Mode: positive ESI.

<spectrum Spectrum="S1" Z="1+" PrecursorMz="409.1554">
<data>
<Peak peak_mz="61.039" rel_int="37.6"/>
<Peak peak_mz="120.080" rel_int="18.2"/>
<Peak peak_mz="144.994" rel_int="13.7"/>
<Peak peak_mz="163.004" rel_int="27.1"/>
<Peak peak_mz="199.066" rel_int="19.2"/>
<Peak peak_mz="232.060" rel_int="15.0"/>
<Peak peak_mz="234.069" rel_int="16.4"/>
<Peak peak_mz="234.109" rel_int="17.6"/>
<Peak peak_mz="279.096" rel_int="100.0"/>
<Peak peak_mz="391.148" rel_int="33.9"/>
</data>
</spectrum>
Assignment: Formula only (level 4): C20H22F2N2O5, [M+H]+. RT = 6.4 min Collision energy 20.
Fragment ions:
- 163.004 = C5H4FO5+
- 234.069 = C13H10F2NO+
- 391.148 = C20H21F2N2O4+

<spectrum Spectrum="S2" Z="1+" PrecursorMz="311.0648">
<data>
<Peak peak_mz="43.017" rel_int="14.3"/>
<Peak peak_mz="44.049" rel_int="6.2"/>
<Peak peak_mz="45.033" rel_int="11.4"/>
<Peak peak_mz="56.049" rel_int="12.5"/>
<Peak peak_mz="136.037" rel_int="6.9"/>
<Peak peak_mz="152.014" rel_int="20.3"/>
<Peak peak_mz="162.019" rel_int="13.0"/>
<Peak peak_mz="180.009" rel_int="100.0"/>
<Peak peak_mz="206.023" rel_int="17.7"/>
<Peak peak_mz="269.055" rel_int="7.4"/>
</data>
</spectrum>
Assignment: Likely formula C13H14N2O5S ([M+H]+, ion C13H15N2O5S+). Class: Carboxylic acids and derivatives. (p = 0.95). RT = 6.4 min Collision energy 20.
Fragment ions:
- 43.017 = C2H3O+
- 44.049 = C2H6N+
- 45.033 = C2H5O+
- 56.049 = C3H6N+
- 136.037 = C7H6NO2+
- 269.055 = C11H13N2O4S+

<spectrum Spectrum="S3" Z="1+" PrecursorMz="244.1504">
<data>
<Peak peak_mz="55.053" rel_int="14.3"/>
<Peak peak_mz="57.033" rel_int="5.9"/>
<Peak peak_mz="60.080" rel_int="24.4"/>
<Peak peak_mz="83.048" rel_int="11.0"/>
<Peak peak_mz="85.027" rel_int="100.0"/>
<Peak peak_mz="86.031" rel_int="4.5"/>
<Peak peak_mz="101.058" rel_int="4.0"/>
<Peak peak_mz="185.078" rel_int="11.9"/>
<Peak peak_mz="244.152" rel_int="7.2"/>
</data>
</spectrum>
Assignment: Composition C12H22NO4+; not identified further. Class: Fatty Acyls. (p = 1.00). RT = 6.0 min Collision energy 20.
Fragment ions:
- 55.053 = C4H7+
- 57.033 = C3H5O+
- 60.080 = C3H10N+
- 83.048 = C5H7O+
- 85.027 = C4H5O2+
- 101.058 = C5H9O2+
- 185.078 = C9H13O4+
- 244.152 = C12H22NO4+ precursor

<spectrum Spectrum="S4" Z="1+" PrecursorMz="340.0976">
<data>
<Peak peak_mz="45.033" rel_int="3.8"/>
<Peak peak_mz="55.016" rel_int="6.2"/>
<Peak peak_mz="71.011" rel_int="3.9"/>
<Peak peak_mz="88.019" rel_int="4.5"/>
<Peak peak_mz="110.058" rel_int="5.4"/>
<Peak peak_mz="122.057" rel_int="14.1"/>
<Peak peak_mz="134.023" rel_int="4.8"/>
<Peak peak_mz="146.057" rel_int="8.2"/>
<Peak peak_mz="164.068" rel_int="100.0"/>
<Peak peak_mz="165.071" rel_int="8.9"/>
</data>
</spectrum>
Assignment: Composition C15H18NO8+; not identified further. Class: Organooxygen compounds. (p = 0.99). RT = 6.1 min Collision energy 20.
Fragment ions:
- 55.016 = C3H3O+
- 110.058 = C6H8NO+
- 134.023 = C7H4NO2+

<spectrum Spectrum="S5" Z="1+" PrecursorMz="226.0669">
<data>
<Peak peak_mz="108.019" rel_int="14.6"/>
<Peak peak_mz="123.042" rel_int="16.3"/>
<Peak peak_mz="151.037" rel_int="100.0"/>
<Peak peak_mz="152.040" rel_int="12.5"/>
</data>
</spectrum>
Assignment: Composition C10H12NO5+; not identified further. Class: Carboxylic acids and derivatives. (p = 0.99). RT = 6.2 min Collision energy 20.
Fragment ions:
- 123.042 = C7H7O2+
- 151.037 = C8H7O3+

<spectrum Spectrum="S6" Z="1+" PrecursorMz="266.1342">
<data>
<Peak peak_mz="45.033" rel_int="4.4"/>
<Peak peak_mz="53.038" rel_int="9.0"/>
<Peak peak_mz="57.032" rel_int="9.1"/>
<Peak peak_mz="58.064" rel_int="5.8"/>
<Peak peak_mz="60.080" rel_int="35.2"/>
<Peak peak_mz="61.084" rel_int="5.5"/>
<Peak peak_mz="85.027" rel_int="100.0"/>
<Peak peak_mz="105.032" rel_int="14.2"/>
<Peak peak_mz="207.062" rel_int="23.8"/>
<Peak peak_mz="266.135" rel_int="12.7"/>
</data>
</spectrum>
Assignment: Composition C14H20NO4+; not identified further. (p = 0.99). RT = 6.4 min Collision energy 20.
Fragment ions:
- 45.033 = C2H5O+
- 53.038 = C4H5+
- 57.032 = C3H5O+
- 58.064 = C3H8N+
- 60.080 = C3H10N+
- 85.027 = C4H5O2+
- 105.032 = C7H5O+
- 207.062 = C11H11O4+
- 266.135 = C14H20NO4+ precursor

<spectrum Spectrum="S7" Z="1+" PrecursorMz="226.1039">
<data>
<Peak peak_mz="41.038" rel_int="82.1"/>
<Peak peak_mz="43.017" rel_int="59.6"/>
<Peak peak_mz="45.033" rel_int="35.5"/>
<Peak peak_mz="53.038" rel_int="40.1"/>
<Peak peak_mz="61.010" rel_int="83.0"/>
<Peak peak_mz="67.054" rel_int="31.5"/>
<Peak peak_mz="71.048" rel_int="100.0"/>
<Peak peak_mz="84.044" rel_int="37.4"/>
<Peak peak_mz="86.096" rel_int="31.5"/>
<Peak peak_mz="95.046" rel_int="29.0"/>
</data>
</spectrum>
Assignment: Composition C11H16NO4+; not identified further. This ion alone may not settle the call. (p = 0.92). RT = 6.8 min Collision energy 20.
Fragment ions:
- 41.038 = C3H5+
- 43.017 = C2H3O+
- 45.033 = C2H5O+
- 53.038 = C4H5+
- 67.054 = C5H7+
- 71.048 = C4H7O+
- 84.044 = C4H6NO+
- 86.096 = C5H12N+

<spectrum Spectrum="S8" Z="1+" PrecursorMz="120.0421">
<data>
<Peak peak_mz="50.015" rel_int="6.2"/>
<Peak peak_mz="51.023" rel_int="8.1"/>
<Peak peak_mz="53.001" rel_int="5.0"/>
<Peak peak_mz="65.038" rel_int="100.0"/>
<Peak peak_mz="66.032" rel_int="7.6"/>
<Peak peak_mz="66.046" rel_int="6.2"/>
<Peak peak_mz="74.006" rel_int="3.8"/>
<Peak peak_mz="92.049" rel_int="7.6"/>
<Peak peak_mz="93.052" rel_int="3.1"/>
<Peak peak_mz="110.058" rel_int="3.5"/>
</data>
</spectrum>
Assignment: Composition C7H6NO+; not identified further. (p = 0.98). RT = 6.0 min Collision energy 20.
Fragment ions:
- 51.023 = C4H3+
- 53.001 = C3HO+
- 65.038 = C5H5+
- 66.032 = C4H4N+
- 92.049 = C6H6N+

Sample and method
Sample origin: Homo sapiens
MS platform: Bruker TIMS tof MS
Preparation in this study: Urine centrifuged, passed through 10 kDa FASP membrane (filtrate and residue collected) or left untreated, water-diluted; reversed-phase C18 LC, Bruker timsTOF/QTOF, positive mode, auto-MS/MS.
Material: urine
Extract: untreated raw urine
Sample: sample source: Urine; factor: Metabolite peak Area; chromatography: Reversed phase; Bruker Intensity Solo 1.8 C18-2 (2.1 × 100 mm 1.8 μm 90 Å)
Dataset: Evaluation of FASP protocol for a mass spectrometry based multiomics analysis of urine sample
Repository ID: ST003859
